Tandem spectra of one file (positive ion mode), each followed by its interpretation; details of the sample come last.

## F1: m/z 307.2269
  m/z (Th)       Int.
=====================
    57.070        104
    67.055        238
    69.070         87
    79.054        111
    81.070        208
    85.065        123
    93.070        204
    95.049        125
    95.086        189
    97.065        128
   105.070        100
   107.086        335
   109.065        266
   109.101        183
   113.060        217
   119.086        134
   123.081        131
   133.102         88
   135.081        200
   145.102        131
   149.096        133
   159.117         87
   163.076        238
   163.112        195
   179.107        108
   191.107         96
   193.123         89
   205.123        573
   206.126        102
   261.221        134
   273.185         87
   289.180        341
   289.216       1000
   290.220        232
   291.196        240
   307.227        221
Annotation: Ion formula C19H31O3+; adduct and structure open. RT 4.4 min.
Assigned peaks: 307.227: precursor; 291.196: C18H27O3+ (CH4 lost); 289.216: C19H29O2+ (H2O lost); 273.185: C18H25O2+ (CH6O lost); 261.221: C18H29O+ (CH2O2 lost); 205.123: C13H17O2+; 193.123: C12H17O2+; 191.107: C12H15O2+; 179.107: C11H15O2+; 163.112: C11H15O+; 163.076: C10H11O2+; 159.117: C12H15+; 149.096: C10H13O+; 145.102: C11H13+; 135.081: C9H11O+; 133.102: C10H13+; 123.081: C8H11O+; 119.086: C9H11+; 113.060: C6H9O2+; 109.101: C8H13+; 109.065: C7H9O+; 107.086: C8H11+; 105.070: C8H9+; 97.065: C6H9O+; 95.086: C7H11+; 95.049: C6H7O+; 93.070: C7H9+; 85.065: C5H9O+; 81.070: C6H9+; 79.054: C6H7+; 69.070: C5H9+; 67.055: C5H7+; 57.070: C4H9+

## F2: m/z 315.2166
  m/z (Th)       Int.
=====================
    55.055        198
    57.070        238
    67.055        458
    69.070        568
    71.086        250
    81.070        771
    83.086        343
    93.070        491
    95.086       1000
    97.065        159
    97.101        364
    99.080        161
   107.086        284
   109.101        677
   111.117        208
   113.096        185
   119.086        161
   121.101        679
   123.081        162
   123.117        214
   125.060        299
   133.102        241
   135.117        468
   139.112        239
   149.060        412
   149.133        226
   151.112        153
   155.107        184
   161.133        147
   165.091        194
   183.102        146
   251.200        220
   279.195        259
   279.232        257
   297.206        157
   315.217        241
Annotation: Ion formula C17H31O5+; adduct and structure open. RT 4.6 min.
Assigned peaks: 315.217: precursor; 297.206: C17H29O4+ (H2O lost); 279.195: C17H27O3+ (2 H2O lost); 251.200: C16H27O2+ (CH2O2 + H2O lost); 183.102: C10H15O3+; 165.091: C10H13O2+; 161.133: C12H17+; 155.107: C9H15O2+; 151.112: C10H15O+; 149.133: C11H17+; 149.060: C9H9O2+; 139.112: C9H15O+; 135.117: C10H15+; 133.102: C10H13+; 125.060: C7H9O2+; 123.117: C9H15+; 123.081: C8H11O+; 121.101: C9H13+; 119.086: C9H11+; 113.096: C7H13O+; 111.117: C8H15+; 109.101: C8H13+; 107.086: C8H11+; 99.080: C6H11O+; 97.101: C7H13+; 97.065: C6H9O+; 95.086: C7H11+; 93.070: C7H9+; 83.086: C6H11+; 81.070: C6H9+; 71.086: C5H11+; 69.070: C5H9+; 67.055: C5H7+; 57.070: C4H9+; 55.055: C4H7+

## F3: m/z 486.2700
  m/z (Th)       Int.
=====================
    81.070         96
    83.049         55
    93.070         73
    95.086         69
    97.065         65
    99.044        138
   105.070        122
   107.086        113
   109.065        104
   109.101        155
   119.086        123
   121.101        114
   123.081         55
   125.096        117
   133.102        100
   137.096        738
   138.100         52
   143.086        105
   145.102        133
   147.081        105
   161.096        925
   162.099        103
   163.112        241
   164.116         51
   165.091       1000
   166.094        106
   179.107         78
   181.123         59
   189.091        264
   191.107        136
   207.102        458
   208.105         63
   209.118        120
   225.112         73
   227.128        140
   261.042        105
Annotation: C24H40NO9+; most likely C24H36O9 as [M+NH4]+. No structure assigned. RT 4.0 min.
Assigned peaks: 227.128: C12H19O4+; 225.112: C12H17O4+; 209.118: C12H17O3+; 207.102: C12H15O3+; 191.107: C12H15O2+; 189.091: C12H13O2+; 181.123: C11H17O2+; 179.107: C11H15O2+; 165.091: C10H13O2+; 163.112: C11H15O+; 161.096: C11H13O+; 147.081: C10H11O+; 145.102: C11H13+; 143.086: C11H11+; 137.096: C9H13O+; 133.102: C10H13+; 125.096: C8H13O+; 123.081: C8H11O+; 121.101: C9H13+; 119.086: C9H11+; 109.101: C8H13+; 109.065: C7H9O+; 107.086: C8H11+; 105.070: C8H9+; 99.044: C5H7O2+; 97.065: C6H9O+; 95.086: C7H11+; 93.070: C7H9+; 83.049: C5H7O+; 81.070: C6H9+

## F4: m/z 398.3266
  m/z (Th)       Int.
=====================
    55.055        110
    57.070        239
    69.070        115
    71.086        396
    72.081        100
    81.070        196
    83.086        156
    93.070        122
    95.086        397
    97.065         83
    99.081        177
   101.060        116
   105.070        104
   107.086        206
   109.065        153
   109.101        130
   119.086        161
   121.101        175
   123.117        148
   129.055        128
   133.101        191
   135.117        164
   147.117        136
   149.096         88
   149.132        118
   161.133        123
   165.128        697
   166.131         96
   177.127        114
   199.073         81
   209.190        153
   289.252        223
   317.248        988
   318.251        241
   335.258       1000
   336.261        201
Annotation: C23H44NO4+; most likely C23H40O4 as [M+NH4]+. No structure assigned. RT 5.8 min.
Assigned peaks: 335.258: C21H35O3+ (C2H9NO lost); 317.248: C21H33O2+ (C2H11NO2 lost); 289.252: C20H33O+; 209.190: C14H25O+; 177.127: C12H17O+; 165.128: C11H17O+; 161.133: C12H17+; 149.132: C11H17+; 149.096: C10H13O+; 147.117: C11H15+; 135.117: C10H15+; 133.101: C10H13+; 129.055: C6H9O3+; 123.117: C9H15+; 121.101: C9H13+; 119.086: C9H11+; 109.101: C8H13+; 109.065: C7H9O+; 107.086: C8H11+; 105.070: C8H9+; 101.060: C5H9O2+; 99.081: C6H11O+; 97.065: C6H9O+; 95.086: C7H11+; 93.070: C7H9+; 83.086: C6H11+; 81.070: C6H9+; 71.086: C5H11+; 69.070: C5H9+; 57.070: C4H9+; 55.055: C4H7+

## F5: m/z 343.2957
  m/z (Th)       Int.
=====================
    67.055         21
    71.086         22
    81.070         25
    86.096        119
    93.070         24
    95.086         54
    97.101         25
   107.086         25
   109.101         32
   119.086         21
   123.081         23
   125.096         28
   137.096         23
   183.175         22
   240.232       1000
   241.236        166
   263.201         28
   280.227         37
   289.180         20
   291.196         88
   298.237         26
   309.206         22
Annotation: C19H39N2O3, [M]+: Lauramidopropyl betaine or an isomer (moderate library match). CCCCCCCCCCCC(=O)NCCC[N+](C)(C)CC(=O)O Branching and double-bond position are not determined by this spectrum. RT 4.2 min.
Assigned peaks: 240.232: C15H30NO+; 109.101: C8H13+; 95.086: C7H11+; 71.086: C5H11+; 67.055: C5H7+

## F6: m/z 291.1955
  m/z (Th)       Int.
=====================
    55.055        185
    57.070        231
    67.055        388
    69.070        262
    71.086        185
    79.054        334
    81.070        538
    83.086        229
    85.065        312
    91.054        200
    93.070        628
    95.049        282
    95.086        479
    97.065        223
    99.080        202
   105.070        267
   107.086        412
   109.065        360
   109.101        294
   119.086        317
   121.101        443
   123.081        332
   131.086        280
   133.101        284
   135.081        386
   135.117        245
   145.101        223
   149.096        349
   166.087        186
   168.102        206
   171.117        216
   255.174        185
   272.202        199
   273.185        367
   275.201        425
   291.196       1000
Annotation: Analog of FA 18:4;O; mass difference -2.0157, -H2. (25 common, 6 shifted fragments) Likely C18H26O3, observed as [M+H]+. The link is tentative. Possibly an in-source product of F1. RT 4.4 min.
Assigned peaks: 291.196: precursor; 273.185: C18H25O2+ (H2O lost); 255.174: C18H23O+ (2 H2O lost); 171.117: C13H15+; 149.096: C10H13O+; 145.101: C11H13+; 135.117: C10H15+; 135.081: C9H11O+; 133.101: C10H13+; 131.086: C10H11+; 123.081: C8H11O+; 121.101: C9H13+; 119.086: C9H11+; 109.101: C8H13+; 109.065: C7H9O+; 107.086: C8H11+; 105.070: C8H9+; 97.065: C6H9O+; 95.086: C7H11+; 95.049: C6H7O+; 93.070: C7H9+; 91.054: C7H7+; 83.086: C6H11+; 81.070: C6H9+; 79.054: C6H7+; 69.070: C5H9+; 67.055: C5H7+; 55.055: C4H7+

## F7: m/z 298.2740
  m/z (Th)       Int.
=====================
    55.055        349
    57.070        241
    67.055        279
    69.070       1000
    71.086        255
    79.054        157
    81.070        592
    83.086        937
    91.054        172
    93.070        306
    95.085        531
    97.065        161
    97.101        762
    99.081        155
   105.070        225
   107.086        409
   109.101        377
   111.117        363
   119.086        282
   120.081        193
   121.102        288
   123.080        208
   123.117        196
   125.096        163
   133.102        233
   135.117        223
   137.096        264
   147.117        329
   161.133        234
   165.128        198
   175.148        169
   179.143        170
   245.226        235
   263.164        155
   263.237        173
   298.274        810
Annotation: Ion formula C18H36NO2+; adduct and structure open. RT 4.1 min.
Assigned peaks: 298.274: precursor; 263.237: C18H31O+ (H2O + NH3 lost); 245.226: C18H29+ (2 H2O + NH3 lost); 161.133: C12H17+; 147.117: C11H15+; 137.096: C9H13O+; 135.117: C10H15+; 133.102: C10H13+; 125.096: C8H13O+; 123.117: C9H15+; 123.080: C8H11O+; 121.102: C9H13+; 120.081: C8H10N+; 119.086: C9H11+; 111.117: C8H15+; 109.101: C8H13+; 107.086: C8H11+; 105.070: C8H9+; 99.081: C6H11O+; 97.101: C7H13+; 97.065: C6H9O+; 95.085: C7H11+; 93.070: C7H9+; 91.054: C7H7+; 83.086: C6H11+; 81.070: C6H9+; 79.054: C6H7+; 71.086: C5H11+; 69.070: C5H9+; 67.055: C5H7+; 57.070: C4H9+; 55.055: C4H7+

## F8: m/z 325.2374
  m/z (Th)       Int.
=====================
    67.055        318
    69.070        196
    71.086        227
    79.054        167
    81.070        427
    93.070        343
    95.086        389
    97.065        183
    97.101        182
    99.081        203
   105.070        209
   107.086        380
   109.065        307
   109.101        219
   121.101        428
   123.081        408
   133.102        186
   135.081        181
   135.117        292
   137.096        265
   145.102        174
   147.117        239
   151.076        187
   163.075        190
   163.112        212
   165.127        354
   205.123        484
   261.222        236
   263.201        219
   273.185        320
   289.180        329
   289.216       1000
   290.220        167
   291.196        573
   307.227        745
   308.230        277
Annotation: Ion formula C19H33O4+; adduct and structure open. RT 4.4 min.
Assigned peaks: 307.227: C19H31O3+ (H2O lost); 291.196: C18H27O3+ (CH6O lost); 289.216: C19H29O2+ (2 H2O lost); 273.185: C18H25O2+ (CH8O2 lost); 263.201: C17H27O2+ (C2H6O2 lost); 261.222: C18H29O+ (CH2O2 + H2O lost); 165.127: C11H17O+; 163.112: C11H15O+; 163.075: C10H11O2+; 151.076: C9H11O2+; 147.117: C11H15+; 145.102: C11H13+; 137.096: C9H13O+; 135.117: C10H15+; 135.081: C9H11O+; 133.102: C10H13+; 123.081: C8H11O+; 121.101: C9H13+; 109.101: C8H13+; 109.065: C7H9O+; 107.086: C8H11+; 105.070: C8H9+; 99.081: C6H11O+; 97.101: C7H13+; 97.065: C6H9O+; 95.086: C7H11+; 93.070: C7H9+; 81.070: C6H9+; 79.054: C6H7+; 71.086: C5H11+; 69.070: C5H9+; 67.055: C5H7+

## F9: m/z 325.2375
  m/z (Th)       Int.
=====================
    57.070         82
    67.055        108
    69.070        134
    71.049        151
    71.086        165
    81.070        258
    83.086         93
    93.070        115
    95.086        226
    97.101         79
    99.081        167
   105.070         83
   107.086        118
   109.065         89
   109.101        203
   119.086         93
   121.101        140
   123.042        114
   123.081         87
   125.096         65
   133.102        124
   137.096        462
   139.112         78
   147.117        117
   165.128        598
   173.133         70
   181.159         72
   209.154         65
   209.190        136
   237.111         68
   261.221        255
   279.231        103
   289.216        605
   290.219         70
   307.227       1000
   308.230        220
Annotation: C19H33O4+; most likely C19H32O4 as [M+H]+. No structure assigned. RT 5.2 min.
Assigned peaks: 307.227: C19H31O3+ (H2O lost); 289.216: C19H29O2+ (2 H2O lost); 261.221: C18H29O+ (CH2O2 + H2O lost); 209.190: C14H25O+; 209.154: C13H21O2+; 181.159: C12H21O+; 173.133: C13H17+; 165.128: C11H17O+; 147.117: C11H15+; 139.112: C9H15O+; 137.096: C9H13O+; 133.102: C10H13+; 125.096: C8H13O+; 123.081: C8H11O+; 121.101: C9H13+; 119.086: C9H11+; 109.101: C8H13+; 109.065: C7H9O+; 107.086: C8H11+; 105.070: C8H9+; 99.081: C6H11O+; 97.101: C7H13+; 95.086: C7H11+; 93.070: C7H9+; 83.086: C6H11+; 81.070: C6H9+; 71.086: C5H11+; 71.049: C4H7O+; 69.070: C5H9+; 67.055: C5H7+; 57.070: C4H9+

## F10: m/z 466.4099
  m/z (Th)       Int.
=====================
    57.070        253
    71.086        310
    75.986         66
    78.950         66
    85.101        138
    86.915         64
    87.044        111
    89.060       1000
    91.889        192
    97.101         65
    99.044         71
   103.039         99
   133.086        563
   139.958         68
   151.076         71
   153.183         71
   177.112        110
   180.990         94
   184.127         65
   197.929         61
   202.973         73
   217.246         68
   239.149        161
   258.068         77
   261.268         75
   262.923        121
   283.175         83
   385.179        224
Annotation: C25H56NO6+; most likely C25H52O6 as [M+NH4]+. No structure assigned. RT 6.3 min.
Assigned peaks: 239.149: C10H23O6+; 151.076: C9H11O2+; 103.039: C4H7O3+; 99.044: C5H7O2+; 97.101: C7H13+; 87.044: C4H7O2+; 85.101: C6H13+; 71.086: C5H11+; 57.070: C4H9+
Possible structures for C25H52O6 [M+NH4]+ (probability): CCCCCCCCCCCCCCCOCCOCCOCCOCCOCCO, p=0.50; other, p=0.50

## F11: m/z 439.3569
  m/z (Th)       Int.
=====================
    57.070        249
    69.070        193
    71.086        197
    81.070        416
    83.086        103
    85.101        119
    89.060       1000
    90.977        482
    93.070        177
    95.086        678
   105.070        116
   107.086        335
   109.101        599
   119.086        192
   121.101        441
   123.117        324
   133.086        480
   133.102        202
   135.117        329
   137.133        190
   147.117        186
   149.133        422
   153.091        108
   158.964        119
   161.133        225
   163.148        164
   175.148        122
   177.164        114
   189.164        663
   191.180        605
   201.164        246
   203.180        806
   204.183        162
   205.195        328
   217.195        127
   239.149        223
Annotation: Ion formula C30H47O2+; adduct and structure open. Likely class: Prenol lipids. RT 6.5 min.
Assigned peaks: 217.195: C16H25+; 205.195: C15H25+; 203.180: C15H23+; 201.164: C15H21+; 191.180: C14H23+; 189.164: C14H21+; 177.164: C13H21+; 175.148: C13H19+; 163.148: C12H19+; 161.133: C12H17+; 153.091: C9H13O2+; 149.133: C11H17+; 147.117: C11H15+; 137.133: C10H17+; 135.117: C10H15+; 133.102: C10H13+; 123.117: C9H15+; 121.101: C9H13+; 119.086: C9H11+; 109.101: C8H13+; 107.086: C8H11+; 105.070: C8H9+; 95.086: C7H11+; 93.070: C7H9+; 85.101: C6H13+; 83.086: C6H11+; 81.070: C6H9+; 71.086: C5H11+; 69.070: C5H9+; 57.070: C4H9+

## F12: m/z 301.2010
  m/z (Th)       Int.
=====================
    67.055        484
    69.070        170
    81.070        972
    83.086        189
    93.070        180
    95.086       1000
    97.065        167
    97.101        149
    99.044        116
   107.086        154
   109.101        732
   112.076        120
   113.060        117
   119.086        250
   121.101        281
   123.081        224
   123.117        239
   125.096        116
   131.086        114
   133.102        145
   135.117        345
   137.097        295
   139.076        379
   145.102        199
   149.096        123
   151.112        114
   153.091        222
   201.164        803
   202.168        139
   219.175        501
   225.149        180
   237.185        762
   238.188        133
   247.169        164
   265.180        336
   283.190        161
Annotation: C16H29O5+; most likely C16H28O5 as [M+H]+. No structure assigned. RT 4.1 min.
Assigned peaks: 283.190: C16H27O4+ (H2O lost); 265.180: C16H25O3+ (2 H2O lost); 247.169: C16H23O2+ (3 H2O lost); 237.185: C15H25O2+ (CH2O2 + H2O lost); 225.149: C13H21O3+ (C3H8O2 lost); 219.175: C15H23O+ (CH6O4 lost); 201.164: C15H21+; 153.091: C9H13O2+; 151.112: C10H15O+; 149.096: C10H13O+; 145.102: C11H13+; 139.076: C8H11O2+; 137.097: C9H13O+; 135.117: C10H15+; 133.102: C10H13+; 131.086: C10H11+; 125.096: C8H13O+; 123.117: C9H15+; 123.081: C8H11O+; 121.101: C9H13+; 119.086: C9H11+; 113.060: C6H9O2+; 109.101: C8H13+; 107.086: C8H11+; 99.044: C5H7O2+; 97.101: C7H13+; 97.065: C6H9O+; 95.086: C7H11+; 93.070: C7H9+; 83.086: C6H11+; 81.070: C6H9+; 69.070: C5H9+; 67.055: C5H7+
Possible structures for C16H28O5 [M+H]+ (probability): O=C(O)CCCCCCCC(=O)CCCCCCC(=O)O (in silico), p=0.11; other, p=0.89

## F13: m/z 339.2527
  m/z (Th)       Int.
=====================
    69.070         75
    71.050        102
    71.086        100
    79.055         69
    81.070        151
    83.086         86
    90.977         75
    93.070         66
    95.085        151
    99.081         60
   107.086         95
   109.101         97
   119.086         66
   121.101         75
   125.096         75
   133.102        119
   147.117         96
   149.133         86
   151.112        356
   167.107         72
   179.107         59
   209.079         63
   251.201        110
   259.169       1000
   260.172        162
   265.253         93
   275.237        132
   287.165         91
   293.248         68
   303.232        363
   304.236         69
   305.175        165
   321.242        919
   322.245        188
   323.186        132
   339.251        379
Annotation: C20H35O4+; most likely C20H34O4 as [M+H]+. No structure assigned. RT 4.9 min.
Assigned peaks: 339.251: precursor; 321.242: C20H33O3+ (H2O lost); 303.232: C20H31O2+ (2 H2O lost); 293.248: C19H33O2+ (CH2O2 lost); 275.237: C19H31O+ (CH2O2 + H2O lost); 265.253: C18H33O+ (C2H2O3 lost); 259.169: C17H23O2+ (C3H12O2 lost); 251.201: C16H27O2+ (C4H8O2 lost); 179.107: C11H15O2+; 167.107: C10H15O2+; 151.112: C10H15O+; 149.133: C11H17+; 147.117: C11H15+; 133.102: C10H13+; 125.096: C8H13O+; 121.101: C9H13+; 119.086: C9H11+; 109.101: C8H13+; 107.086: C8H11+; 99.081: C6H11O+; 95.085: C7H11+; 93.070: C7H9+; 83.086: C6H11+; 81.070: C6H9+; 79.055: C6H7+; 71.086: C5H11+; 71.050: C4H7O+; 69.070: C5H9+

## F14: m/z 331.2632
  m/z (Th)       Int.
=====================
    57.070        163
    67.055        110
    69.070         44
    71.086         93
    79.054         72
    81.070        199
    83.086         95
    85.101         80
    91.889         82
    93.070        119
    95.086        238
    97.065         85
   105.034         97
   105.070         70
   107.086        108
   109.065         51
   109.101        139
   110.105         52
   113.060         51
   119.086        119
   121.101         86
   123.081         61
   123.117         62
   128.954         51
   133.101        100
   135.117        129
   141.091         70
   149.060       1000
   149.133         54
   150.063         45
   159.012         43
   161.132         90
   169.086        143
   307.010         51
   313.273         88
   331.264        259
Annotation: Ion formula C22H35O2+; adduct and structure open. RT 6.7 min.
Assigned peaks: 331.264: precursor; 161.132: C12H17+; 149.133: C11H17+; 149.060: C9H9O2+; 141.091: C8H13O2+; 135.117: C10H15+; 133.101: C10H13+; 123.117: C9H15+; 123.081: C8H11O+; 121.101: C9H13+; 119.086: C9H11+; 113.060: C6H9O2+; 109.101: C8H13+; 109.065: C7H9O+; 107.086: C8H11+; 105.070: C8H9+; 105.034: C7H5O+; 97.065: C6H9O+; 95.086: C7H11+; 93.070: C7H9+; 85.101: C6H13+; 83.086: C6H11+; 81.070: C6H9+; 79.054: C6H7+; 71.086: C5H11+; 69.070: C5H9+; 67.055: C5H7+; 57.070: C4H9+

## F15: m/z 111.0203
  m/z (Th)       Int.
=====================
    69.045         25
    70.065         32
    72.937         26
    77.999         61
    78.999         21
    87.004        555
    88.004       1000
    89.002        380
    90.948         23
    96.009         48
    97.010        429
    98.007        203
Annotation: Unassigned. RT 6.3 min.
